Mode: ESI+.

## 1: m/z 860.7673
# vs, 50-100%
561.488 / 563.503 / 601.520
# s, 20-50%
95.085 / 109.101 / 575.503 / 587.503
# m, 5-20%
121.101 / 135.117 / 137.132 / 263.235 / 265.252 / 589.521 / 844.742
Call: Level 3: TG 51:3 | C54H98O6 | [M+NH4]+. Observed at 27.4 min.

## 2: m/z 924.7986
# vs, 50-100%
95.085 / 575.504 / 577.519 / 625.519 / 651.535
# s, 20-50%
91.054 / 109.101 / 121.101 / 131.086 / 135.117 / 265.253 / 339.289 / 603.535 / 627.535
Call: Lipid: TG 56:6 (C59H102O6, [M+NH4]+). Observed at 27.4 min.

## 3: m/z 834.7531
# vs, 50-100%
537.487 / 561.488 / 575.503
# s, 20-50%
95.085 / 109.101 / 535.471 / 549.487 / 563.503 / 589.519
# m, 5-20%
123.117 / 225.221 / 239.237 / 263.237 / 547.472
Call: triacylglycerol; TG 49:2; C52H96O6; [M+NH4]+. Observed at 27.4 min.

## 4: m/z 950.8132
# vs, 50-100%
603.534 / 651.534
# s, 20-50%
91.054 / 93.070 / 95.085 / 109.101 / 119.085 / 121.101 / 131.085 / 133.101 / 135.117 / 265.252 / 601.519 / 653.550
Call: triacylglycerol; TG 58:7; C61H104O6; [M+NH4]+. Observed at 27.5 min.

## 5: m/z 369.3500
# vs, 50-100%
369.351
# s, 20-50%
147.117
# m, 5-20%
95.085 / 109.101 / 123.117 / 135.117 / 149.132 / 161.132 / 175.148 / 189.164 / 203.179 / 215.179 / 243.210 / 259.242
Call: Composition C27H45+; not identified further. Class: Steroids and steroid derivatives. Observed at 27.5 min.

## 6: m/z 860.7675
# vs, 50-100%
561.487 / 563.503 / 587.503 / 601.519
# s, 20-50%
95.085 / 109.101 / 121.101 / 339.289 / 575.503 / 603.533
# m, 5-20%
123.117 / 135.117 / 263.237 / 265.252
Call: Level 3: TG 51:3 | C54H98O6 | [M+NH4]+. Observed at 27.5 min.

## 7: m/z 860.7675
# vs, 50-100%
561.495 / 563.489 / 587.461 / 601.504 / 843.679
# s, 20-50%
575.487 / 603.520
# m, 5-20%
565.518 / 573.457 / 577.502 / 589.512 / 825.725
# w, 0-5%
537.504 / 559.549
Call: Composition C54H102NO6+; not identified further. Class: Glycerolipids. Observed at 27.5 min.

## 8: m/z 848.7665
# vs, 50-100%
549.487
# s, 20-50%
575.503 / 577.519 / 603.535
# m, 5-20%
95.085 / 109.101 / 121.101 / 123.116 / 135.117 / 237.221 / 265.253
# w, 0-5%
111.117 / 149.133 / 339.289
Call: Level 3: TG 50:2 | C53H98O6 | [M+NH4]+. Observed at 27.5 min.

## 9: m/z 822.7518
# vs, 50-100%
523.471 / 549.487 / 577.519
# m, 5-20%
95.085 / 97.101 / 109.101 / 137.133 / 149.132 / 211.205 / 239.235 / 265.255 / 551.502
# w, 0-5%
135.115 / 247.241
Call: Lipid: TG 48:1 (C51H96O6, [M+NH4]+). Observed at 27.6 min.

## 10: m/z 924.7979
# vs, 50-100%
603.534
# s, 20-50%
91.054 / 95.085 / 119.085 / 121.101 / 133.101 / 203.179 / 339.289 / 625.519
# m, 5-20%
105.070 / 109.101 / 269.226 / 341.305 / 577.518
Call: Level 3: TG 56:6 | C59H102O6 | [M+NH4]+. Observed at 27.6 min.

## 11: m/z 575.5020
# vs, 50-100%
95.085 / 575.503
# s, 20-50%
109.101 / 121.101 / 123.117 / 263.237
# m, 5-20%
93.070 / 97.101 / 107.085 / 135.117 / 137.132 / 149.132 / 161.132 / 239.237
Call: Composition C37H67O4+; not identified further. Observed at 27.7 min.

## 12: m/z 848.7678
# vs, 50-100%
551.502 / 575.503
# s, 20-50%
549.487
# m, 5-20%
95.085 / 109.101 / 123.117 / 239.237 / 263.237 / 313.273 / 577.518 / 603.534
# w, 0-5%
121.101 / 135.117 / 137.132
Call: triacylglycerol; TG 50:2; C53H98O6; [M+NH4]+. Observed at 27.7 min.

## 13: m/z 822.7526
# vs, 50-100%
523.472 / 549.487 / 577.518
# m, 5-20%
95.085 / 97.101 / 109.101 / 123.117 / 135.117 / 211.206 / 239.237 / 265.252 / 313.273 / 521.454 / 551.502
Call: Lipid: TG 48:1 (C51H96O6, [M+NH4]+). Observed at 27.7 min.

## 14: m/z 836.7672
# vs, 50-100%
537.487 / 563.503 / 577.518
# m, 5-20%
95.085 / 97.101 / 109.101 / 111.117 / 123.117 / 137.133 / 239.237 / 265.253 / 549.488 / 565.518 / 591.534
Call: Level 3: TG 49:1 | C52H98O6 | [M+NH4]+. Observed at 27.8 min.

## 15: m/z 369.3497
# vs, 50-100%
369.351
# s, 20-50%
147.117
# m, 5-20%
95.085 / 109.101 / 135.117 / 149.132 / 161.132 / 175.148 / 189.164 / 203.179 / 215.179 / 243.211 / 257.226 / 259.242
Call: Composition C27H45+; not identified further. Class: Steroids and steroid derivatives. Observed at 27.8 min.

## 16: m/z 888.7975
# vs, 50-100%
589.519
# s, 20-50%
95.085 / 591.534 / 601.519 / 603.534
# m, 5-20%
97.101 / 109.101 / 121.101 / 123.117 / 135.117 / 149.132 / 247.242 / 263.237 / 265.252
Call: [M+NH4]+ of TG 53:3, C56H102O6 (rule-based lipid annotation). Observed at 27.8 min.

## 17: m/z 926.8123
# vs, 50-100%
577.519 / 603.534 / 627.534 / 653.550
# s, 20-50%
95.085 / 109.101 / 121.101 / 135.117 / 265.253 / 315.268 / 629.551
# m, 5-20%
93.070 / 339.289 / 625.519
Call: [M+NH4]+ of TG 56:5, C59H104O6 (rule-based lipid annotation). Observed at 27.8 min.

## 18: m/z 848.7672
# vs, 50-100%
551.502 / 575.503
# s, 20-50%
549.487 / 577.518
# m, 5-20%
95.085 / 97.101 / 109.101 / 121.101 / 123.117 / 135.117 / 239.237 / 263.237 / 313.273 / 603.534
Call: Lipid: TG 50:2 (C53H98O6, [M+NH4]+). Observed at 27.9 min.

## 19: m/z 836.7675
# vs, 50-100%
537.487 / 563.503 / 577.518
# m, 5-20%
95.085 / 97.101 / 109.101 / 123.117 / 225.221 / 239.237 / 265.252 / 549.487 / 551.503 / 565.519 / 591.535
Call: triacylglycerol; TG 49:1; C52H98O6; [M+NH4]+. Observed at 27.9 min.

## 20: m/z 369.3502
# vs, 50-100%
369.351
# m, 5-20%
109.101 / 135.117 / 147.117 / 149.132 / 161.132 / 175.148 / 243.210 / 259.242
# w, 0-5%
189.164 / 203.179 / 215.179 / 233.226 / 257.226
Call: Composition C27H45+; not identified further. Class: Steroids and steroid derivatives. Observed at 27.9 min.

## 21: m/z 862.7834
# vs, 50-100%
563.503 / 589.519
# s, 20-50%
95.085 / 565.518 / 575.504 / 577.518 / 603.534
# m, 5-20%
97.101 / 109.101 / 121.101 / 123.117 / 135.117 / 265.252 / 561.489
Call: triacylglycerol; TG 51:2; C54H100O6; [M+NH4]+. Observed at 27.9 min.

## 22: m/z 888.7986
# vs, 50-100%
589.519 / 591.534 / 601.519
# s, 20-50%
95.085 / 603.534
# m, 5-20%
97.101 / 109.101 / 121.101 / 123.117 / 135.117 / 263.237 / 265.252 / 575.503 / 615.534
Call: Lipid: TG 53:3 (C56H102O6, [M+NH4]+). Observed at 27.9 min.

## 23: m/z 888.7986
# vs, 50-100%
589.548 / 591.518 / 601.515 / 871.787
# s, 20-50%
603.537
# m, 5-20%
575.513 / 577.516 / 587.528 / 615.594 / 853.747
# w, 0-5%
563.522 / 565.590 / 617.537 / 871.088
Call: [M+NH4]+ of TG 53:3, C56H102O6 (rule-based lipid annotation). Sum composition; the individual chains are not resolved. Observed at 28.0 min.

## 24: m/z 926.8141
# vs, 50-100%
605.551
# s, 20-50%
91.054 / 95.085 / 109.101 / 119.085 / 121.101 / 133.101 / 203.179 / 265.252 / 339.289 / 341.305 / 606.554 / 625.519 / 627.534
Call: Level 3: TG 56:5 | C59H104O6 | [M+NH4]+. Observed at 28.0 min.

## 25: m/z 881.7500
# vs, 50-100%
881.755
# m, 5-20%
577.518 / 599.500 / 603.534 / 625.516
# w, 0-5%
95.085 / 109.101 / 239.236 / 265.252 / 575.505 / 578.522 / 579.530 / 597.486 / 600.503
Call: Likely formula C55H102O6 ([M+Na]+, ion C55H102NaO6+). Class: Glycerolipids. Observed at 28.1 min.

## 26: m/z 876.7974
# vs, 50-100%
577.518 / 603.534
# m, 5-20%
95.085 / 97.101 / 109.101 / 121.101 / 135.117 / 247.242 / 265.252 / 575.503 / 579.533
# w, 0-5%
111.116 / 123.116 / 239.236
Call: Lipid: TG 52:2 (C55H102O6, [M+NH4]+). Observed at 28.1 min.

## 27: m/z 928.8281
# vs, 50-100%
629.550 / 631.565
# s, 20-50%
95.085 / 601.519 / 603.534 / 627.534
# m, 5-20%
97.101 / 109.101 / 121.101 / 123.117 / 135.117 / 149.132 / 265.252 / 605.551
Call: triacylglycerol; TG 56:4; C59H106O6; [M+NH4]+. Observed at 28.2 min.

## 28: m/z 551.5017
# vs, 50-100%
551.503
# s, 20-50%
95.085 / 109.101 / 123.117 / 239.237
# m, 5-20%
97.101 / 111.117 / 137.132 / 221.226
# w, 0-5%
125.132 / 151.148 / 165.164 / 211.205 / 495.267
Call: Composition C35H67O4+; not identified further. Class: Glycerolipids. Observed at 28.2 min.

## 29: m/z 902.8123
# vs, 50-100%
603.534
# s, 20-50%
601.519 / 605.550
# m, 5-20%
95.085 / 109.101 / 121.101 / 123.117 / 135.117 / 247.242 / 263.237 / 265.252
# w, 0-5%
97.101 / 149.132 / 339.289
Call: [M+NH4]+ of TG 54:3, C57H104O6 (rule-based lipid annotation). Sum composition; the individual chains are not resolved. Observed at 28.2 min.

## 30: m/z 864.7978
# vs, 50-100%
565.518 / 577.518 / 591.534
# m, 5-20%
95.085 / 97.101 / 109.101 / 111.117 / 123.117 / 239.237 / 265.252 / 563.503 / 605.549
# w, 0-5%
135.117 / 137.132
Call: Lipid: TG 51:1 (C54H102O6, [M+NH4]+). Observed at 28.2 min.

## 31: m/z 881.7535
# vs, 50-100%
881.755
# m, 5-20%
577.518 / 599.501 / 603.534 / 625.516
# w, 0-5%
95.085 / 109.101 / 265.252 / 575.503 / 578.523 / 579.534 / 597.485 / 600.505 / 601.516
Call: Likely formula C55H102O6 ([M+Na]+, ion C55H102NaO6+). Class: Glycerolipids. Observed at 28.2 min.

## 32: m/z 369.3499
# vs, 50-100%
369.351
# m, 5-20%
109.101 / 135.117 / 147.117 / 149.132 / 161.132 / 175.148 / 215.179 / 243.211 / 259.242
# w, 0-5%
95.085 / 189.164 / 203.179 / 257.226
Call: Composition C27H45+; not identified further. Class: Steroids and steroid derivatives. Observed at 28.3 min.

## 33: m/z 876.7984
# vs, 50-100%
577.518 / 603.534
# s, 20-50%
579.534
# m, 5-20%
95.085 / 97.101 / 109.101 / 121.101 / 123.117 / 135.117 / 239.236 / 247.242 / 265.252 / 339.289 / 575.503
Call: triacylglycerol; TG 52:2; C55H102O6; [M+NH4]+. Only the total of carbons and double bonds is known. Observed at 28.3 min.

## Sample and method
Species: Homo sapiens
Instrument: LTQ Velos ETD
Clinical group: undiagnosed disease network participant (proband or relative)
Material: blood plasma
Method: LC-MS/MS lipidomics, positive mode
Title: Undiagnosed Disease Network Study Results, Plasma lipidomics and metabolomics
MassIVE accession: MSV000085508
